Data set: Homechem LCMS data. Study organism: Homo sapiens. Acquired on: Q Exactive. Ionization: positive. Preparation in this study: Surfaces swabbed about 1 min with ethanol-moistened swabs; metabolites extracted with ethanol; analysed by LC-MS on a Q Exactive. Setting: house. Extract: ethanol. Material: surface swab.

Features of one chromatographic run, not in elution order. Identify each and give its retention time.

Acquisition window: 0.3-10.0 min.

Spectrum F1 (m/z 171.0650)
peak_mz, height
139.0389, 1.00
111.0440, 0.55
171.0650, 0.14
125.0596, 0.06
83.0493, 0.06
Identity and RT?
Level 3: related to the [M+H]+ ion of 2,6-Dimethoxy-4-methylphenol, COc1cc(C)cc(OC)c1O, with +O -CH2 (+1.9793 Da). Likely C8H10O4, observed as [M+H]+. The scaffold is a hypothesis. Retention time: 0.6 min.
Fragment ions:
- m/z 83.0493 C5H7O+ loss of C3H4O3
- m/z 111.0440 C6H7O2+ loss of C2H4O2
- m/z 139.0389 C7H7O3+ loss of CH4O
- m/z 171.0650 C8H11O4+ (precursor)

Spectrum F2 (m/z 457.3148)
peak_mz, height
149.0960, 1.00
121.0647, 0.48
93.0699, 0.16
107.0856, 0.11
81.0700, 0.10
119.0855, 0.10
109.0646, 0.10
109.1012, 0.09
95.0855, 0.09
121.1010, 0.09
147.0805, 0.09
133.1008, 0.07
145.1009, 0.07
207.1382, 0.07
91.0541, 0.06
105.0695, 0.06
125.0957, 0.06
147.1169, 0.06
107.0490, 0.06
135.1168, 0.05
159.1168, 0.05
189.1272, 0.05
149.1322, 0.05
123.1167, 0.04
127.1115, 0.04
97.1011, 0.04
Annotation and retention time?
Formula only (level 4): C25H44O7, [M+H]+. Retention time: 6.0 min.
Fragment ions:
- m/z 81.0700 C6H9+
- m/z 91.0541 C7H7+
- m/z 93.0699 C7H9+
- m/z 95.0855 C7H11+
- m/z 97.1011 C7H13+
- m/z 105.0695 C8H9+
- m/z 107.0490 C7H7O+
- m/z 107.0856 C8H11+
- m/z 109.0646 C7H9O+
- m/z 109.1012 C8H13+
- m/z 119.0855 C9H11+
- m/z 121.0647 C8H9O+
- m/z 123.1167 C9H15+
- m/z 127.1115 C8H15O+
- m/z 133.1008 C10H13+
- m/z 135.1168 C10H15+
- m/z 145.1009 C11H13+
- m/z 147.0805 C10H11O+
- m/z 147.1169 C11H15+
- m/z 149.0960 C10H13O+
- m/z 149.1322 C11H17+
- m/z 159.1168 C12H15+
- m/z 189.1272 C13H17O+
- m/z 207.1382 C13H19O2+

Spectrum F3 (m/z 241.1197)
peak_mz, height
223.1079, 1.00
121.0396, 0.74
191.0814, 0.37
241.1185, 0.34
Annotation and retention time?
C11H17N2O4+; most likely C11H16N2O4 as [M+H]+. No structure assigned. Likely class: Pyridines and derivatives. Retention time: 0.6 min.
Fragment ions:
- m/z 121.0396 C6H5N2O+ loss of C5H12O3
- m/z 191.0814 C10H11N2O2+ loss of CH6O2
- m/z 223.1079 C11H15N2O3+ loss of H2O
- m/z 241.1185 C11H17N2O4+ (precursor)

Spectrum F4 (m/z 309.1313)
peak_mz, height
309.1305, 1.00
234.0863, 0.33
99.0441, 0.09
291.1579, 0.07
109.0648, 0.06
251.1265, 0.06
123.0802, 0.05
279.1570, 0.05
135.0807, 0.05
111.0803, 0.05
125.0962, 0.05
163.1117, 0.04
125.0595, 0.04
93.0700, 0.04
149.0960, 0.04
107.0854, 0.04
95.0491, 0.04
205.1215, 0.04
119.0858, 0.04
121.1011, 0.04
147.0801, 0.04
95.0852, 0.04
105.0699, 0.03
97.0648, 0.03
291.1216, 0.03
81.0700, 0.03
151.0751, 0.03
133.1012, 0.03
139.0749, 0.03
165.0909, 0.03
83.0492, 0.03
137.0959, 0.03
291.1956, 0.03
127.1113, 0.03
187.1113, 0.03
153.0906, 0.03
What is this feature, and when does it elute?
C14H22NaO6+; most likely C14H22O6 as [M+Na]+. No structure assigned. Likely class: Benzene and substituted derivatives. Retention time: 2.7 min.
Ranked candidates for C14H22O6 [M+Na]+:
- COc1cc(CCCO)cc(OC)c1OC(CO)CO: 0.52
- none of these: 0.48
Fragment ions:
- m/z 81.0700 C6H9+
- m/z 83.0492 C5H7O+
- m/z 93.0700 C7H9+
- m/z 95.0491 C6H7O+
- m/z 95.0852 C7H11+
- m/z 97.0648 C6H9O+
- m/z 99.0441 C5H7O2+
- m/z 105.0699 C8H9+
- m/z 107.0854 C8H11+
- m/z 109.0648 C7H9O+
- m/z 111.0803 C7H11O+ loss of C7H11NaO5
- m/z 119.0858 C9H11+ loss of C5H11NaO6
- m/z 125.0595 C7H9O2+ loss of C7H13NaO4
- m/z 127.1113 C8H15O+ loss of C6H7NaO5
- m/z 133.1012 C10H13+ loss of C4H9NaO6
- m/z 137.0959 C9H13O+ loss of C5H9NaO5
- m/z 139.0749 C8H11O2+ loss of C6H11NaO4
- m/z 147.0801 C10H11O+ loss of C4H11NaO5
- m/z 149.0960 C10H13O+ loss of C4H9NaO5
- m/z 151.0751 C9H11O2+ loss of C5H11NaO4
- m/z 153.0906 C9H13O2+ loss of C5H9NaO4
- m/z 163.1117 C11H15O+ loss of C3H7NaO5
- m/z 165.0909 C10H13O2+ loss of C4H9NaO4
- m/z 187.1113 C13H15O+ loss of CH7NaO5
- m/z 205.1215 C13H17O2+ loss of CH5NaO4
- m/z 234.0863 C11H15NaO4+•
- m/z 309.1305 C14H22NaO6+ (precursor)

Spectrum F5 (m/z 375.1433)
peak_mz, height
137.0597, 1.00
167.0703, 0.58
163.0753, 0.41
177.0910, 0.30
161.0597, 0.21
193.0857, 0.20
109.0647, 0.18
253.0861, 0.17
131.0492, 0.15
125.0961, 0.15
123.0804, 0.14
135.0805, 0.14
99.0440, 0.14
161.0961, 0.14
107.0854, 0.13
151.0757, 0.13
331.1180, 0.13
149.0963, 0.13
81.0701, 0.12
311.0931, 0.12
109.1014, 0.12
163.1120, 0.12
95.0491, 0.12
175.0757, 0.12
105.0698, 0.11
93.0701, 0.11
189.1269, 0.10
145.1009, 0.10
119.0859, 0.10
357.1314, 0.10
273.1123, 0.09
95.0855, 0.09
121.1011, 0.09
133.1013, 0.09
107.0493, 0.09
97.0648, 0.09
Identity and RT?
The ion is C20H23O7+. Retention time: 3.2 min.
Fragment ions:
- m/z 81.0701 C6H9+
- m/z 93.0701 C7H9+
- m/z 95.0491 C6H7O+
- m/z 95.0855 C7H11+
- m/z 97.0648 C6H9O+
- m/z 99.0440 C5H7O2+
- m/z 105.0698 C8H9+
- m/z 107.0493 C7H7O+
- m/z 107.0854 C8H11+
- m/z 109.0647 C7H9O+
- m/z 109.1014 C8H13+
- m/z 119.0859 C9H11+
- m/z 131.0492 C9H7O+
- m/z 133.1013 C10H13+
- m/z 137.0597 C8H9O2+
- m/z 145.1009 C11H13+
- m/z 149.0963 C10H13O+
- m/z 151.0757 C9H11O2+
- m/z 161.0597 C10H9O2+
- m/z 161.0961 C11H13O+
- m/z 163.0753 C10H11O2+
- m/z 163.1120 C11H15O+
- m/z 167.0703 C9H11O3+
- m/z 175.0757 C11H11O2+
- m/z 177.0910 C11H13O2+ loss of C9H10O5
- m/z 189.1269 C13H17O+ loss of C7H6O6
- m/z 193.0857 C11H13O3+ loss of C9H10O4
- m/z 253.0861 C16H13O3+ loss of C4H10O4
- m/z 273.1123 C16H17O4+ loss of C4H6O3
- m/z 331.1180 C18H19O6+ loss of C2H4O

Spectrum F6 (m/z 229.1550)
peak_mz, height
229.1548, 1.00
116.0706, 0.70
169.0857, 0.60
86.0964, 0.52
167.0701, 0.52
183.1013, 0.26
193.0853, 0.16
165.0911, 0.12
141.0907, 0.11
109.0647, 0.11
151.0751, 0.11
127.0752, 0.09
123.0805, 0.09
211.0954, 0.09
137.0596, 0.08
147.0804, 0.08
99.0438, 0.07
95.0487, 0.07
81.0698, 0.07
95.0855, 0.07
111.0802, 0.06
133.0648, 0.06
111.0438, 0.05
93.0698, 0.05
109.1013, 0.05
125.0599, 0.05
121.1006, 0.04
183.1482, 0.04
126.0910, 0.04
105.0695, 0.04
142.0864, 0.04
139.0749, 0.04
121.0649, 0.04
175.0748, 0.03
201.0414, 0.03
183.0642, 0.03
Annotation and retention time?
C11H21N2O3+; most likely C11H20N2O3 as [M+H]+. No structure assigned. Likely class: Carboxylic acids and derivatives. Retention time: 0.8 min.
Fragment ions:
- m/z 81.0698 C6H9+ loss of C5H12N2O3
- m/z 86.0964 C5H12N+ loss of C6H9NO3
- m/z 93.0698 C7H9+ loss of C4H12N2O3
- m/z 95.0487 C6H7O+ loss of C5H14N2O2
- m/z 95.0855 C7H11+ loss of C4H10N2O3
- m/z 99.0438 C5H7O2+ loss of C6H14N2O
- m/z 105.0695 C8H9+ loss of C3H12N2O3
- m/z 109.0647 C7H9O+ loss of C4H12N2O2
- m/z 109.1013 C8H13+ loss of C3H8N2O3
- m/z 111.0438 C6H7O2+ loss of C5H14N2O
- m/z 111.0802 C7H11O+ loss of C4H10N2O2
- m/z 116.0706 C5H10NO2+ loss of C6H11NO
- m/z 121.0649 C8H9O+ loss of C3H12N2O2
- m/z 125.0599 C7H9O2+ loss of C4H12N2O
- m/z 126.0910 C7H12NO+ loss of C4H9NO2
- m/z 127.0752 C7H11O2+ loss of C4H10N2O
- m/z 133.0648 C9H9O+ loss of C2H12N2O2
- m/z 137.0596 C8H9O2+ loss of C3H12N2O
- m/z 139.0749 C8H11O2+ loss of C3H10N2O
- m/z 141.0907 C8H13O2+ loss of C3H8N2O
- m/z 142.0864 C7H12NO2+ loss of C4H9NO
- m/z 147.0804 C10H11O+ loss of CH10N2O2
- m/z 151.0751 C9H11O2+ loss of C2H10N2O
- m/z 165.0911 C10H13O2+ loss of CH8N2O
- m/z 169.0857 C9H13O3+ loss of C2H8N2
- m/z 183.1013 C10H15O3+ loss of CH6N2
- m/z 183.1482 C10H19N2O+ loss of CH2O2
- m/z 229.1548 C11H21N2O3+ (precursor)

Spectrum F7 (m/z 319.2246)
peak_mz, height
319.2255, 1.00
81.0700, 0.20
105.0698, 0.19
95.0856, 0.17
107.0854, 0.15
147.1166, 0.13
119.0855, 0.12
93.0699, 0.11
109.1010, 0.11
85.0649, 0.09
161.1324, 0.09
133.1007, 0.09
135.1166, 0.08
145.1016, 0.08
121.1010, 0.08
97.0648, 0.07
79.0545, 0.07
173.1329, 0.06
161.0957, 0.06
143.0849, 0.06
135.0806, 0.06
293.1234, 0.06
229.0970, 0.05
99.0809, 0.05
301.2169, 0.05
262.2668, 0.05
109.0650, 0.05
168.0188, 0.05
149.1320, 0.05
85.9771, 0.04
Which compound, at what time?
The ion is C18H32NaO3+. Another ion of the same compound would help confirm this. Retention time: 6.5 min.
Fragment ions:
- m/z 79.0545 C6H7+
- m/z 81.0700 C6H9+
- m/z 85.0649 C5H9O+
- m/z 93.0699 C7H9+
- m/z 95.0856 C7H11+
- m/z 97.0648 C6H9O+
- m/z 99.0809 C6H11O+
- m/z 105.0698 C8H9+
- m/z 107.0854 C8H11+
- m/z 109.0650 C7H9O+
- m/z 109.1010 C8H13+
- m/z 119.0855 C9H11+
- m/z 133.1007 C10H13+ loss of C8H19NaO3
- m/z 135.1166 C10H15+ loss of C8H17NaO3
- m/z 143.0849 C11H11+ loss of C7H21NaO3
- m/z 145.1016 C11H13+ loss of C7H19NaO3
- m/z 147.1166 C11H15+ loss of C7H17NaO3
- m/z 149.1320 C11H17+ loss of C7H15NaO3
- m/z 161.0957 C11H13O+ loss of C7H19NaO2
- m/z 161.1324 C12H17+ loss of C6H15NaO3
- m/z 173.1329 C13H17+ loss of C5H15NaO3
- m/z 319.2255 C18H32NaO3+ (precursor)

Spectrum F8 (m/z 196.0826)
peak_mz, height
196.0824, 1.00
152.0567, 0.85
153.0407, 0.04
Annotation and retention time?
C7H10N5O2+; most likely C7H9N5O2 as [M+H]+. No structure assigned. Likely class: Imidazopyrimidines. Retention time: 0.4 min.
Ranked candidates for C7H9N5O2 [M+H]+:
- 2-amino-7-(2-hydroxyethyl)-1H-purin-6-one, Nc1nc2ncn(CCO)c2c(=O)[nH]1: 0.06
- 2-amino-9-(2-hydroxyethyl)-1H-purin-6-one, Nc1nc2c(ncn2CCO)c(=O)[nH]1: 0.05
- none of these: 0.89
Fragment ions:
- m/z 152.0567 C5H6N5O+ loss of C2H4O
- m/z 153.0407 C5H5N4O2+ loss of C2H5N
- m/z 196.0824 C7H10N5O2+ (precursor)
